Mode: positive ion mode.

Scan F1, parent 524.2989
m/z: 95.0856 height: 6 label: C7H11+, m/z: 98.9842 height: 4, m/z: 100.1127 height: 3, m/z: 104.1071 height: 15 label: C5H14NO+, m/z: 106.0500 height: 80 label: C3H8NO3+, m/z: 109.1013 height: 4, m/z: 155.0105 height: 13 label: C3H8O5P+, m/z: 173.0213 height: 3, m/z: 184.0732 height: 20 label: C5H15NO4P+, m/z: 265.2528 height: 6 label: C18H33O+, m/z: 339.2897 height: 100 label: C21H39O3+, m/z: 352.2842 height: 7 label: C21H38NO3+, m/z: 463.2291 height: 2, m/z: 481.2323 height: 20
Interpretation: [M+H]+ of LPS 18:1, C24H46NO9P. RT = 16.8 min

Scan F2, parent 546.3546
m/z: 104.1072 height: 49 label: C5H14NO+, m/z: 184.0734 height: 100 label: C5H15NO4P+, m/z: 207.9988 height: 2, m/z: 258.1100 height: 2, m/z: 339.2896 height: 3, m/z: 445.0756 height: 2, m/z: 459.2482 height: 5, m/z: 487.2715 height: 3, m/z: 528.3453 height: 9 label: C28H51NO6P+ loss of H2O, m/z: 546.3558 height: 12 label: C28H53NO7P+ precursor
Interpretation: Fragments are those of a lysophosphatidylcholine. Mass fits LPC 20:3, C28H52NO7P, as [M+H]+. RT = 18.6 min

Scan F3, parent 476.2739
m/z: 120.9663 height: 4, m/z: 195.0029 height: 3, m/z: 313.2740 height: 11 label: C19H37O3+, m/z: 415.2226 height: 14 label: C19H37NaO6P+ loss of C2H7NO, m/z: 433.2331 height: 100 label: C19H39NaO7P+ loss of C2H5N, m/z: 476.2738 height: 5 label: C21H44NNaO7P+ precursor
Interpretation: C21H44NNaO7P+; most likely C21H44NO7P as [M+Na]+. No structure assigned. Likely class: Glycerophospholipids. RT = 18.5 min

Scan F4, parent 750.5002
m/z: 117.0547 height: 100 label: C5H9O3+, m/z: 121.0649 height: 13 label: C8H9O+, m/z: 133.0862 height: 10 label: C6H13O3+, m/z: 147.0805 height: 10 label: C10H11O+, m/z: 149.0963 height: 4 label: C10H13O+, m/z: 161.0807 height: 17 label: C7H13O4+, m/z: 165.0910 height: 11 label: C10H13O2+, m/z: 184.0730 height: 13 label: C9H12O4+•, m/z: 193.1221 height: 3, m/z: 247.2056 height: 41 label: C17H27O+, m/z: 249.1335 height: 6 label: C11H21O6+, m/z: 273.2224 height: 4 label: C19H29O+, m/z: 291.2319 height: 49 label: C19H31O2+, m/z: 750.4991 height: 4 label: C38H72NO13+ precursor
Interpretation: C38H72NO13+; most likely C38H68O13 as [M+NH4]+. No structure assigned. RT = 17.3 min.
Candidates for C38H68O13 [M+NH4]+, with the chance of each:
- CCCCCCCCCc1ccc(OCCOCCOCCOCCOCCOCCOCCOCCOCCOCCOCC(=O)OC)cc1, p=63%
- CCCCCCCCCc1ccc(OCCOCCOCCOCCOCCOCCOCCOCCOCCOCCOCCC(=O)O)cc1, p=5%
- none of these, p=32%

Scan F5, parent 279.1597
m/z: 95.0854 height: 10 label: C7H11+, m/z: 99.0806 height: 5 label: C6H11O+, m/z: 109.1013 height: 9 label: C8H13+, m/z: 121.1017 height: 12 label: C9H13+, m/z: 123.0801 height: 8 label: C8H11O+, m/z: 123.1162 height: 11 label: C9H15+, m/z: 135.1159 height: 8, m/z: 137.0962 height: 9 label: C9H13O+, m/z: 139.1129 height: 5 label: C9H15O+, m/z: 149.0233 height: 100 label: C8H5O3+, m/z: 201.0452 height: 14, m/z: 219.0582 height: 6, m/z: 243.2115 height: 8, m/z: 261.2204 height: 13
Interpretation: C16H23O4+; most likely C16H22O4 as [M+H]+. No structure assigned. RT = 17.3 min.
Candidates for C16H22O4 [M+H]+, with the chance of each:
- Dibutyl phthalate, CCCCOC(=O)c1ccccc1C(=O)OCCCC, p=30%
- Diisobutyl phthalate, CC(C)COC(=O)c1ccccc1C(=O)OCC(C)C, p=5%
- none of these, p=65%

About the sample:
Sample origin: Mus musculus
Instrument: LTQ Orbitrap Velos
Method: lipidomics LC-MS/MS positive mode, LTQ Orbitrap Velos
Time: 4 days
Material: lung
Study: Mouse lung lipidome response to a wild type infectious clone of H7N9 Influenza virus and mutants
Keywords: omics, lipidomics, H7N9
Repository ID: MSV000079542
